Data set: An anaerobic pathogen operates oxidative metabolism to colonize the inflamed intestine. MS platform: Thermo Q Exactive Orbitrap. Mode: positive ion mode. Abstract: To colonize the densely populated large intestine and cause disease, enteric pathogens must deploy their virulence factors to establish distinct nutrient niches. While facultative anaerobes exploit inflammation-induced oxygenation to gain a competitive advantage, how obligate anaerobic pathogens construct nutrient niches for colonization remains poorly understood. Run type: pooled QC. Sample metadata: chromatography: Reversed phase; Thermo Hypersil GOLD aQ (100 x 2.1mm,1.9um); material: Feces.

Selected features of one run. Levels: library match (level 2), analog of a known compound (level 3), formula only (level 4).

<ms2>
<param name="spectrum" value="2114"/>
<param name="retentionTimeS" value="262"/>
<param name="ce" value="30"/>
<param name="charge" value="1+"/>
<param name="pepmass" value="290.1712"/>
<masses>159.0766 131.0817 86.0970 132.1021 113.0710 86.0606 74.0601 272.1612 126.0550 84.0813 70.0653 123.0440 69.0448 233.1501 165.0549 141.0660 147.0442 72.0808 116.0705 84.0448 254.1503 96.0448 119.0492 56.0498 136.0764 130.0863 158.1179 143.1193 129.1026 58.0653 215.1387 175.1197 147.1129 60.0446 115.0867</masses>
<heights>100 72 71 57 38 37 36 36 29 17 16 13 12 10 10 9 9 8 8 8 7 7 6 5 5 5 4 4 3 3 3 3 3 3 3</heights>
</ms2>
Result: C12H24N3O5+; most likely C12H23N3O5 as [M+H]+. No structure assigned. Likely class: Carboxylic acids and derivatives.
Fragment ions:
272.1612: C12H22N3O4+
254.1503: C12H20N3O3+
233.1501: C10H21N2O4+
165.0549: C9H9O3+
159.0766: C6H11N2O3+
158.1179: C8H16NO2+
147.0442: C9H7O2+
141.0660: C6H9N2O2+
136.0764: C8H10NO+
132.1021: C6H14NO2+
131.0817: C5H11N2O2+
130.0863: C6H12NO2+
126.0550: C6H8NO2+
123.0440: C7H7O2+
119.0492: C8H7O+
116.0705: C5H10NO2+
113.0710: C5H9N2O+
96.0448: C5H6NO+
86.0970: C5H12N+
86.0606: C4H8NO+
84.0813: C5H10N+
84.0448: C4H6NO+
74.0601: C3H8NO+
72.0808: C4H10N+
70.0653: C4H8N+
69.0448: C3H5N2+
56.0498: C3H6N+
Candidates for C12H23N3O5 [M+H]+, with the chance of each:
0.12 Gly-Thr-Leu, CC(C)CC(NC(=O)C(NC(=O)CN)C(C)O)C(=O)O
0.03 Ser-Ala-Leu, CC(C)CC(NC(=O)C(C)NC(=O)C(N)CO)C(=O)O
0.85 none of these

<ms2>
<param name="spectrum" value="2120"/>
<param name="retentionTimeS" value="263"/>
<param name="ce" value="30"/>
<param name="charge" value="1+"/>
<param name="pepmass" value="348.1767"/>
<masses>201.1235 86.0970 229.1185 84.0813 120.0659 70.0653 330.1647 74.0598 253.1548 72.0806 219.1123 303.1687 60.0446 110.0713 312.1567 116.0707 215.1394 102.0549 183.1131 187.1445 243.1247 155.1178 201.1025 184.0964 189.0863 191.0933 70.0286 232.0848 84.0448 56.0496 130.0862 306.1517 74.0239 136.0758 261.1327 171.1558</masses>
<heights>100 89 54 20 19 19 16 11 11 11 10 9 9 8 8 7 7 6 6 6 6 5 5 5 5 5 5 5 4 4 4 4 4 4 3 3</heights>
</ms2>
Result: C14H26N3O7+; most likely C14H25N3O7 as [M+H]+. No structure assigned. Likely class: Polypeptides.
Fragment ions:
312.1567: C14H22N3O5+
253.1548: C13H21N2O3+
229.1185: C10H17N2O4+
219.1123: C12H15N2O2+
215.1394: C10H19N2O3+
201.1235: C9H17N2O3+
201.1025: C12H13N2O+
189.0863: C7H13N2O4+
187.1445: C9H19N2O2+
184.0964: C9H14NO3+
183.1131: C9H15N2O2+
155.1178: C8H15N2O+
120.0659: C4H10NO3+
116.0707: C5H10NO2+
110.0713: C5H8N3+
102.0549: C4H8NO2+
86.0970: C5H12N+
84.0813: C5H10N+
84.0448: C4H6NO+
74.0598: C3H8NO+
72.0806: C4H10N+
70.0653: C4H8N+
70.0286: C3H4NO+
60.0446: C2H6NO+

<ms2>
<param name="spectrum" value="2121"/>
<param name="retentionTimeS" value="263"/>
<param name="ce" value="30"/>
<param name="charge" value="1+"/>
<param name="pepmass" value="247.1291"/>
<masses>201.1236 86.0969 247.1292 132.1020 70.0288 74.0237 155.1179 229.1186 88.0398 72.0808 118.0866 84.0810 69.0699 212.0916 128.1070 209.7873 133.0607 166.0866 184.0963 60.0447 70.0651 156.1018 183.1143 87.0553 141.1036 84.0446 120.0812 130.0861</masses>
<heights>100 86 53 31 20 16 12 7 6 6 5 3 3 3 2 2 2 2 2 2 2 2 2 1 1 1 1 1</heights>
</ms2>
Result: C10H19N2O5+; most likely C10H18N2O5 as [M+H]+. No structure assigned.
Fragment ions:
247.1292: precursor
229.1186: C10H17N2O4+
201.1236: C9H17N2O3+
155.1179: C8H15N2O+
132.1020: C6H14NO2+
118.0866: C5H12NO2+
88.0398: C3H6NO2+
86.0969: C5H12N+
74.0237: C2H4NO2+
72.0808: C4H10N+
70.0288: C3H4NO+
Candidates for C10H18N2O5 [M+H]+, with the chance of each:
0.43 beta-Aspartylleucine, CC(C)CC(NC(=O)CC(N)C(=O)O)C(=O)O
0.03 Asp-Ile, CCC(C)C(NC(=O)C(N)CC(=O)O)C(=O)O
0.54 none of these

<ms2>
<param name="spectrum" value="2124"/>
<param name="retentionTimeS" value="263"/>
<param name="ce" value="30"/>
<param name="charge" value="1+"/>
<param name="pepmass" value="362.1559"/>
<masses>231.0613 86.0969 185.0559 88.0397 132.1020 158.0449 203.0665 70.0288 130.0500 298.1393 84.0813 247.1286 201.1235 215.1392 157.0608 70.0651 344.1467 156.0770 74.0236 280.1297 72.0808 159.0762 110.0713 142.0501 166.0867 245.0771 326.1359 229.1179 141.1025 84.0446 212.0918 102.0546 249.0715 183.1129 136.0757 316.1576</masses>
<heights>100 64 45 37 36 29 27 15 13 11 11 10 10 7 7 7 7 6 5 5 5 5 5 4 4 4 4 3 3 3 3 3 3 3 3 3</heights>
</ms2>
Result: C14H24N3O8+; most likely C14H23N3O8 as [M+H]+. No structure assigned.
Fragment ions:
344.1467: C14H22N3O7+
298.1393: C13H20N3O5+
280.1297: C13H18N3O4+
247.1286: C10H19N2O5+
231.0613: C8H11N2O6+
215.1392: C10H19N2O3+
203.0665: C7H11N2O5+
201.1235: C9H17N2O3+
185.0559: C7H9N2O4+
159.0762: C6H11N2O3+
158.0449: C6H8NO4+
157.0608: C6H9N2O3+
156.0770: C6H10N3O2+
132.1020: C6H14NO2+
130.0500: C5H8NO3+
110.0713: C5H8N3+
88.0397: C3H6NO2+
86.0969: C5H12N+
84.0813: C5H10N+
74.0236: C2H4NO2+
72.0808: C4H10N+
70.0651: C4H8N+
70.0288: C3H4NO+
Candidates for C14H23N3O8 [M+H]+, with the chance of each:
0.12 Asp-Asp-Ile, CCC(C)C(NC(=O)C(CC(=O)O)NC(=O)C(N)CC(=O)O)C(=O)O
0.11 Asp-Asp-Leu, CC(C)CC(NC(=O)C(CC(=O)O)NC(=O)C(N)CC(=O)O)C(=O)O
0.77 none of these

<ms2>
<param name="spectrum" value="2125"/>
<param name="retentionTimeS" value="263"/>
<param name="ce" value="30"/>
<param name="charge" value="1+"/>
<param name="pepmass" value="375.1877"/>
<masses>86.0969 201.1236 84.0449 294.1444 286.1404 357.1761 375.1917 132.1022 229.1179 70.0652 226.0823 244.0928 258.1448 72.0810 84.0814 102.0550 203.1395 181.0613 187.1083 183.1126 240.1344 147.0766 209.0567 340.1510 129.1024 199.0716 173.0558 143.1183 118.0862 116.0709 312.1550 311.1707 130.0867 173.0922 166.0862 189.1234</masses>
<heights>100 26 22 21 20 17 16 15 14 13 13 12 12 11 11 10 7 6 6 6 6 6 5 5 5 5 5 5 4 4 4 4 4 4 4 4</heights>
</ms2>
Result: C15H27N4O7+; most likely C15H26N4O7 as [M+H]+. No structure assigned.
Fragment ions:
375.1917: precursor
357.1761: C15H25N4O6+
340.1510: C15H22N3O6+
312.1550: C14H22N3O5+
311.1707: C14H23N4O4+
294.1444: C14H20N3O4+
286.1404: C12H20N3O5+
258.1448: C11H20N3O4+
244.0928: C9H14N3O5+
240.1344: C11H18N3O3+
229.1179: C10H17N2O4+
226.0823: C9H12N3O4+
203.1395: C9H19N2O3+
201.1236: C9H17N2O3+
199.0716: C8H11N2O4+
187.1083: C8H15N2O3+
183.1126: C9H15N2O2+
181.0613: C8H9N2O3+
173.0558: C6H9N2O4+
147.0766: C5H11N2O3+
143.1183: C7H15N2O+
132.1022: C6H14NO2+
130.0867: C6H12NO2+
129.1024: C6H13N2O+
118.0862: C5H12NO2+
116.0709: C5H10NO2+
102.0550: C4H8NO2+
86.0969: C5H12N+
84.0814: C5H10N+
84.0449: C4H6NO+
72.0810: C4H10N+
70.0652: C4H8N+

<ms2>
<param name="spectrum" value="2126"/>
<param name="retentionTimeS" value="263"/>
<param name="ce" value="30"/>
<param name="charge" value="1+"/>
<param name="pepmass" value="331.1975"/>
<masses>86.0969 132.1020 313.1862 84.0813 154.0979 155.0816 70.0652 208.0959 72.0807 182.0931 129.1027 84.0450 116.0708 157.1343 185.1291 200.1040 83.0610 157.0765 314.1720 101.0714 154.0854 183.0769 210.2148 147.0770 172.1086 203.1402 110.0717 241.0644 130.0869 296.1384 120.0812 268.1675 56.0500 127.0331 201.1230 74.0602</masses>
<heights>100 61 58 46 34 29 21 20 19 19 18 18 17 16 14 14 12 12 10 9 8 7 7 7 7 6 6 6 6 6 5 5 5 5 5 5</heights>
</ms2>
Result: C14H27N4O5+; most likely C14H26N4O5 as [M+H]+. No structure assigned.
Fragment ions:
314.1720: C14H24N3O5+
203.1402: C9H19N2O3+
201.1230: C9H17N2O3+
200.1040: C8H14N3O3+
185.1291: C9H17N2O2+
183.0769: C8H11N2O3+
182.0931: C8H12N3O2+
172.1086: C7H14N3O2+
157.1343: C8H17N2O+
157.0765: C10H9N2+
155.0816: C7H11N2O2+
154.0979: C7H12N3O+
147.0770: C5H11N2O3+
132.1020: C6H14NO2+
130.0869: C6H12NO2+
129.1027: C6H13N2O+
120.0812: C8H10N+
116.0708: C5H10NO2+
110.0717: C5H8N3+
101.0714: C4H9N2O+
86.0969: C5H12N+
84.0813: C5H10N+
84.0450: C4H6NO+
83.0610: C4H7N2+
74.0602: C3H8NO+
72.0807: C4H10N+
70.0652: C4H8N+
56.0500: C3H6N+
Candidates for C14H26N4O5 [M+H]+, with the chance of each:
0.11 Gln-Ala-Leu, CC(C)CC(NC(=O)C(C)NC(=O)C(N)CCC(N)=O)C(=O)O
0.89 none of these

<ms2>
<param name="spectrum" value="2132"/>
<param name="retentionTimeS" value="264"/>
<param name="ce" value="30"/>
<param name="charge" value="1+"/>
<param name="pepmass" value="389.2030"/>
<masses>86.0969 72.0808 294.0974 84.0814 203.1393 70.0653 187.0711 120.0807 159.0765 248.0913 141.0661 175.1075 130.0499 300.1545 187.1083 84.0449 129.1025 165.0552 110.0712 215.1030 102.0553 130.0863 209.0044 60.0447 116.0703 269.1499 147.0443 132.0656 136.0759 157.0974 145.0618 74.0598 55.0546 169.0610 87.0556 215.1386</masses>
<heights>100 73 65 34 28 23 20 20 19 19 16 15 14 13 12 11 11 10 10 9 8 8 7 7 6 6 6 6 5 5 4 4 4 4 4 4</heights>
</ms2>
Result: C16H29N4O7+; most likely C16H28N4O7 as [M+H]+. No structure assigned.
Fragment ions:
269.1499: C13H21N2O4+
248.0913: C13H14NO4+
215.1030: C9H15N2O4+
203.1393: C9H19N2O3+
187.1083: C8H15N2O3+
187.0711: C7H11N2O4+
175.1075: C7H15N2O3+
169.0610: C7H9N2O3+
165.0552: C9H9O3+
159.0765: C6H11N2O3+
157.0974: C7H13N2O2+
147.0443: C9H7O2+
145.0618: C5H9N2O3+
141.0661: C6H9N2O2+
136.0759: C8H10NO+
132.0656: C5H10NO3+
130.0863: C6H12NO2+
130.0499: C5H8NO3+
129.1025: C6H13N2O+
120.0807: C8H10N+
116.0703: C5H10NO2+
110.0712: C5H8N3+
102.0553: C4H8NO2+
87.0556: C3H7N2O+
86.0969: C5H12N+
84.0814: C5H10N+
84.0449: C4H6NO+
74.0598: C3H8NO+
72.0808: C4H10N+
70.0653: C4H8N+
60.0447: C2H6NO+
55.0546: C4H7+

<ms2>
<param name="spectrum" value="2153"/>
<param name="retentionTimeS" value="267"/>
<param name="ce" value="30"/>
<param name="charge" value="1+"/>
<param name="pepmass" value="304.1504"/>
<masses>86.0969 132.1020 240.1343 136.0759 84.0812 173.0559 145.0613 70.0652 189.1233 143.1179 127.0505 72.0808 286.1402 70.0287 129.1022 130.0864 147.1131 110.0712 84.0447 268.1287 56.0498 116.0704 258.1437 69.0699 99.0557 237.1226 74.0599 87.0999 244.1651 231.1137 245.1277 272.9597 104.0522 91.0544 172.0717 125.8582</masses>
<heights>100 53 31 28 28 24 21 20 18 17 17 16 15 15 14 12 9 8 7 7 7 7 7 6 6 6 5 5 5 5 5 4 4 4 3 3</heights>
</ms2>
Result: C12H22N3O6+; most likely C12H21N3O6 as [M+H]+. No structure assigned.
Fragment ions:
286.1402: C12H20N3O5+
268.1287: C12H18N3O4+
240.1343: C11H18N3O3+
189.1233: C8H17N2O3+
173.0559: C6H9N2O4+
147.1131: C6H15N2O2+
145.0613: C5H9N2O3+
143.1179: C7H15N2O+
136.0759: C8H10NO+
132.1020: C6H14NO2+
130.0864: C6H12NO2+
129.1022: C6H13N2O+
127.0505: C5H7N2O2+
116.0704: C5H10NO2+
110.0712: C5H8N3+
99.0557: C4H7N2O+
86.0969: C5H12N+
84.0812: C5H10N+
84.0447: C4H6NO+
74.0599: C3H8NO+
72.0808: C4H10N+
70.0652: C4H8N+
70.0287: C3H4NO+
69.0699: C5H9+
56.0498: C3H6N+

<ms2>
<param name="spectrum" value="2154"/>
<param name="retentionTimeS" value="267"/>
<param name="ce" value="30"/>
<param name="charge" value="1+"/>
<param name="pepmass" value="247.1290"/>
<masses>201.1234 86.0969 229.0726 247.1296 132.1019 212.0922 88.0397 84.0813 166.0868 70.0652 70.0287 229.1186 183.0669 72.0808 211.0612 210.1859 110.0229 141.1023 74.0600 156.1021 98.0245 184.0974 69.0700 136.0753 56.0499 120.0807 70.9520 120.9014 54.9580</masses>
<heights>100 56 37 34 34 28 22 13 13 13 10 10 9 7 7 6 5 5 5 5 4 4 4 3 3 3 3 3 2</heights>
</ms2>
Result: Composition C10H19N2O5+; not identified further. This ion alone may not settle the call.
Fragment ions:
247.1296: precursor
229.1186: C10H17N2O4+
212.0922: C10H14NO4+
201.1234: C9H17N2O3+
184.0974: C9H14NO3+
166.0868: C9H12NO2+
156.1021: C8H14NO2+
141.1023: C7H13N2O+
132.1019: C6H14NO2+
110.0229: C5H4NO2+
98.0245: C4H4NO2+
88.0397: C3H6NO2+
86.0969: C5H12N+
84.0813: C5H10N+
74.0600: C3H8NO+
72.0808: C4H10N+
70.0652: C4H8N+
70.0287: C3H4NO+

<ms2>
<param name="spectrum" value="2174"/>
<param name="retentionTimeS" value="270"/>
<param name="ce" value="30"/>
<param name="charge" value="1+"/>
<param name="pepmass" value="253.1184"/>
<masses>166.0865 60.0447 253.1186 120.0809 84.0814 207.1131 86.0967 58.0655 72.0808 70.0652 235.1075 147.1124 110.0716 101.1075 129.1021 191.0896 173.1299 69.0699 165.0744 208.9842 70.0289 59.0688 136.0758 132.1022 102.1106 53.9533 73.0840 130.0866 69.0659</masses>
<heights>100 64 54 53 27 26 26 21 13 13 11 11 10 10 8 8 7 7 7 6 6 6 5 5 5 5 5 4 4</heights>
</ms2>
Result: [M+H]+ of C12H16N2O4. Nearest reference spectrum Ser-phe, NC(CO)C(=O)NC(Cc1ccccc1)C(=O)O; the fit is partial, so an isomer is as likely. Class: Carboxylic acids and derivatives.
Fragment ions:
253.1186: precursor
235.1075: C12H15N2O3+
207.1131: C11H15N2O2+
166.0865: C9H12NO2+
136.0758: C8H10NO+
130.0866: C6H12NO2+
129.1021: C6H13N2O+
120.0809: C8H10N+
86.0967: C5H12N+
84.0814: C5H10N+
72.0808: C4H10N+
70.0652: C4H8N+
69.0699: C5H9+
60.0447: C2H6NO+

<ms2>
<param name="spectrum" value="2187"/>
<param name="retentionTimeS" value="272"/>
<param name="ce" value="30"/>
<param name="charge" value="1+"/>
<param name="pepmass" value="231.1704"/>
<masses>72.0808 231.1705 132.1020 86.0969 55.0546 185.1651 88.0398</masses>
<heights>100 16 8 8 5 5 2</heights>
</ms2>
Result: Composition C11H23N2O3+; not identified further. Likely class: Carboxylic acids and derivatives.
Fragment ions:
231.1705: precursor
185.1651: C10H21N2O+
132.1020: C6H14NO2+
86.0969: C5H12N+
72.0808: C4H10N+
55.0546: C4H7+

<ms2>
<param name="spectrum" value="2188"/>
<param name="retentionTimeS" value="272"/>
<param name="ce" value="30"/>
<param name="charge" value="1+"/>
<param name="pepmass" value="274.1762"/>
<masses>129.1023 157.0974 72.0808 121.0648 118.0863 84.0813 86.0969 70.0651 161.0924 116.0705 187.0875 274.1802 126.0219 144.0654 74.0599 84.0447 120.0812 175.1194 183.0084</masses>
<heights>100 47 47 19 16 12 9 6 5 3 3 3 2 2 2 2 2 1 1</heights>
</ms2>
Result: C12H24N3O4+; most likely C12H23N3O4 as [M+H]+. No structure assigned.
Fragment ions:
161.0924: C6H13N2O3+
157.0974: C7H13N2O2+
129.1023: C6H13N2O+
121.0648: C8H9O+
118.0863: C5H12NO2+
86.0969: C5H12N+
84.0813: C5H10N+
72.0808: C4H10N+
70.0651: C4H8N+
Candidates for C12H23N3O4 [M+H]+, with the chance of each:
0.45 Gly-Val-Val, CC(C)C(NC(=O)C(NC(=O)CN)C(C)C)C(=O)O
0.05 Val-Gly-Val, CC(C)C(N)C(=O)NCC(=O)NC(C(=O)O)C(C)C
0.50 none of these

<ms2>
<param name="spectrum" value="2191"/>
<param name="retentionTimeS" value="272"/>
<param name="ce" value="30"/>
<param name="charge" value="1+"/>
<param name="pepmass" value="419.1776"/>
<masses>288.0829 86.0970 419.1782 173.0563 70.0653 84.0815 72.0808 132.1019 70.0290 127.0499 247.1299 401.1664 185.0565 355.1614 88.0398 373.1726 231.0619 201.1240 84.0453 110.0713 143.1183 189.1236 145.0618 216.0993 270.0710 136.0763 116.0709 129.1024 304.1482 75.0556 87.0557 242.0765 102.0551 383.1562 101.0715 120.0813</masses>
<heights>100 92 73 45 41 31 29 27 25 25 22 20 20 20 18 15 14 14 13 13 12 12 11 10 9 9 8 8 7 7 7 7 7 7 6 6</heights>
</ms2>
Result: C16H27N4O9+; most likely C16H26N4O9 as [M+H]+. No structure assigned. Likely class: Polypeptides.
Fragment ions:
419.1782: precursor
401.1664: C16H25N4O8+
383.1562: C16H23N4O7+
373.1726: C15H25N4O7+
355.1614: C15H23N4O6+
288.0829: C10H14N3O7+
247.1299: C10H19N2O5+
242.0765: C9H12N3O5+
231.0619: C8H11N2O6+
201.1240: C9H17N2O3+
189.1236: C8H17N2O3+
185.0565: C7H9N2O4+
173.0563: C6H9N2O4+
145.0618: C5H9N2O3+
143.1183: C7H15N2O+
136.0763: C8H10NO+
132.1019: C6H14NO2+
129.1024: C6H13N2O+
127.0499: C5H7N2O2+
120.0813: C8H10N+
116.0709: C5H10NO2+
110.0713: C5H8N3+
102.0551: C4H8NO2+
101.0715: C4H9N2O+
88.0398: C3H6NO2+
87.0557: C3H7N2O+
86.0970: C5H12N+
84.0815: C5H10N+
84.0453: C4H6NO+
75.0556: C2H7N2O+
72.0808: C4H10N+
70.0653: C4H8N+
70.0290: C3H4NO+

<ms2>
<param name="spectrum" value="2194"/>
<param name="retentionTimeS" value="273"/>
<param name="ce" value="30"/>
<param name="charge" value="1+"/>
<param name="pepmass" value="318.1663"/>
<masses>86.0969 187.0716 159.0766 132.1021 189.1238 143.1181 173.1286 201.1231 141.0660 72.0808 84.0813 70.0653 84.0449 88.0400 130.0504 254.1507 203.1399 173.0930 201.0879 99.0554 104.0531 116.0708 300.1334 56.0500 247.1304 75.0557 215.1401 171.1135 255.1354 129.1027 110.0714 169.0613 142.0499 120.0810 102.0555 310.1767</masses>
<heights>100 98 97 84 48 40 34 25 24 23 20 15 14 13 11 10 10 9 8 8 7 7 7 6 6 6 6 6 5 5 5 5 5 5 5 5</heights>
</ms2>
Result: C13H24N3O6+; most likely C13H23N3O6 as [M+H]+. No structure assigned.
Fragment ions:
254.1507: C12H20N3O3+
215.1401: C10H19N2O3+
203.1399: C9H19N2O3+
201.1231: C9H17N2O3+
201.0879: C8H13N2O4+
189.1238: C8H17N2O3+
187.0716: C7H11N2O4+
173.1286: C8H17N2O2+
173.0930: C7H13N2O3+
171.1135: C8H15N2O2+
169.0613: C7H9N2O3+
159.0766: C6H11N2O3+
143.1181: C7H15N2O+
142.0499: C6H8NO3+
141.0660: C6H9N2O2+
132.1021: C6H14NO2+
130.0504: C5H8NO3+
129.1027: C6H13N2O+
120.0810: C8H10N+
116.0708: C5H10NO2+
110.0714: C5H8N3+
102.0555: C4H8NO2+
99.0554: C4H7N2O+
88.0400: C3H6NO2+
86.0969: C5H12N+
84.0813: C5H10N+
84.0449: C4H6NO+
75.0557: C2H7N2O+
72.0808: C4H10N+
70.0653: C4H8N+
56.0500: C3H6N+

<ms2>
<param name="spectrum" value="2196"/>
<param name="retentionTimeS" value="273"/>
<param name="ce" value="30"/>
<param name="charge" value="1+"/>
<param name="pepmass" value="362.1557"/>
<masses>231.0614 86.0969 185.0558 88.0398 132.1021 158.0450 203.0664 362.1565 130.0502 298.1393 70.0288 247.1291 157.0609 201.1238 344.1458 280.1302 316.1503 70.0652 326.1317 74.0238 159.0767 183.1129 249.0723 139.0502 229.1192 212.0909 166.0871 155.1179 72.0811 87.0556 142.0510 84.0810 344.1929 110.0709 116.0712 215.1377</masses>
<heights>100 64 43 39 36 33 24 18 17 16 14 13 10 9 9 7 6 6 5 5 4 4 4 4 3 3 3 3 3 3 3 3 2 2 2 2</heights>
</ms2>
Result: C14H24N3O8+; most likely C14H23N3O8 as [M+H]+. No structure assigned.
Fragment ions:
362.1565: precursor
344.1458: C14H22N3O7+
316.1503: C13H22N3O6+
298.1393: C13H20N3O5+
280.1302: C13H18N3O4+
247.1291: C10H19N2O5+
231.0614: C8H11N2O6+
203.0664: C7H11N2O5+
201.1238: C9H17N2O3+
185.0558: C7H9N2O4+
183.1129: C9H15N2O2+
159.0767: C6H11N2O3+
158.0450: C6H8NO4+
157.0609: C6H9N2O3+
132.1021: C6H14NO2+
130.0502: C5H8NO3+
88.0398: C3H6NO2+
86.0969: C5H12N+
74.0238: C2H4NO2+
70.0652: C4H8N+
70.0288: C3H4NO+
Candidates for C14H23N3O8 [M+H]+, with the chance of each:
0.12 Asp-Asp-Ile, CCC(C)C(NC(=O)C(CC(=O)O)NC(=O)C(N)CC(=O)O)C(=O)O
0.11 Asp-Asp-Leu, CC(C)CC(NC(=O)C(CC(=O)O)NC(=O)C(N)CC(=O)O)C(=O)O
0.77 none of these

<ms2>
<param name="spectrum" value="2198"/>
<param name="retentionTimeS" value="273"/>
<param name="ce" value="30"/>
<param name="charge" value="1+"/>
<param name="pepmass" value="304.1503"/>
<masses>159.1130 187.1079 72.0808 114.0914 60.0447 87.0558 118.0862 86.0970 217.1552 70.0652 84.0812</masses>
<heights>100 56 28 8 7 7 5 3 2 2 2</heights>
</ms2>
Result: C12H22N3O6+; most likely C12H21N3O6 as [M+H]+. No structure assigned.
Fragment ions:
187.1079: C8H15N2O3+
159.1130: C7H15N2O2+
118.0862: C5H12NO2+
114.0914: C6H12NO+
87.0558: C3H7N2O+
72.0808: C4H10N+
60.0447: C2H6NO+

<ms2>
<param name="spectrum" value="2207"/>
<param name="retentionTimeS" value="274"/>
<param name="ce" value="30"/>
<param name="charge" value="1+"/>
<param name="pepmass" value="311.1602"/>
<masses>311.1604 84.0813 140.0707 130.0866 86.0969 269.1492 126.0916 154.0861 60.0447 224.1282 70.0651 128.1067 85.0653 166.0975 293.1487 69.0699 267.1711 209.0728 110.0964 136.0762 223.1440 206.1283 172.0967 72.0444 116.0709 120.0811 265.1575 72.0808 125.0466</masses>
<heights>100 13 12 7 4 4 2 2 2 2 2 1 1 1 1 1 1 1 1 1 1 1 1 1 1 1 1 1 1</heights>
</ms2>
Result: C15H23N2O5+; most likely C15H22N2O5 as [M+H]+. No structure assigned. Likely class: Carboxylic acids and derivatives.
Fragment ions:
311.1604: precursor
269.1492: C13H21N2O4+
267.1711: C14H23N2O3+
224.1282: C12H18NO3+
223.1440: C12H19N2O2+
172.0967: C8H14NO3+
154.0861: C8H12NO2+
140.0707: C7H10NO2+
136.0762: C8H10NO+
130.0866: C6H12NO2+
128.1067: C7H14NO+
126.0916: C7H12NO+
120.0811: C8H10N+
116.0709: C5H10NO2+
110.0964: C7H12N+
86.0969: C5H12N+
85.0653: C5H9O+
84.0813: C5H10N+
72.0808: C4H10N+
72.0444: C3H6NO+
70.0651: C4H8N+
69.0699: C5H9+
60.0447: C2H6NO+
Candidates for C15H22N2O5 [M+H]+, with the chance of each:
0.07 COc1cn(CCCCC(NC(C)=O)C(=O)O)c(C)cc1=O (in silico)
0.03 CCc1c(O)c(=O)ccn1CCCCC(NC(C)=O)C(=O)O (in silico)
0.90 none of these

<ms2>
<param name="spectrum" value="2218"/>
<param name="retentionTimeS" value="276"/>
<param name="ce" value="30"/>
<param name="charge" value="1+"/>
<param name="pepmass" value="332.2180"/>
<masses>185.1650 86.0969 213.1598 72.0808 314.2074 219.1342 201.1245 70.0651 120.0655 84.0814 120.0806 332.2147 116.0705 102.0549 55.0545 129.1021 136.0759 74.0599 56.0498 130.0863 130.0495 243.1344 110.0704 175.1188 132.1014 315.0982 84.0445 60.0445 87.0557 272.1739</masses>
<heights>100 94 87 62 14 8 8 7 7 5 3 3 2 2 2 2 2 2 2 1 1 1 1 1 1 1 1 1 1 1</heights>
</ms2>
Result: C15H30N3O5+; most likely C15H29N3O5 as [M+H]+. No structure assigned.
Fragment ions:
332.2147: precursor
314.2074: C15H28N3O4+
219.1342: C9H19N2O4+
213.1598: C11H21N2O2+
201.1245: C9H17N2O3+
185.1650: C10H21N2O+
120.0655: C4H10NO3+
86.0969: C5H12N+
84.0814: C5H10N+
72.0808: C4H10N+
70.0651: C4H8N+
Candidates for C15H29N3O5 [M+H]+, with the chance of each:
0.09 Leu-Val-Thr, CC(C)CC(N)C(=O)NC(C(=O)NC(C(=O)O)C(C)O)C(C)C
0.03 Ile-Val-Thr, CCC(C)C(N)C(=O)NC(C(=O)NC(C(=O)O)C(C)O)C(C)C
0.88 none of these
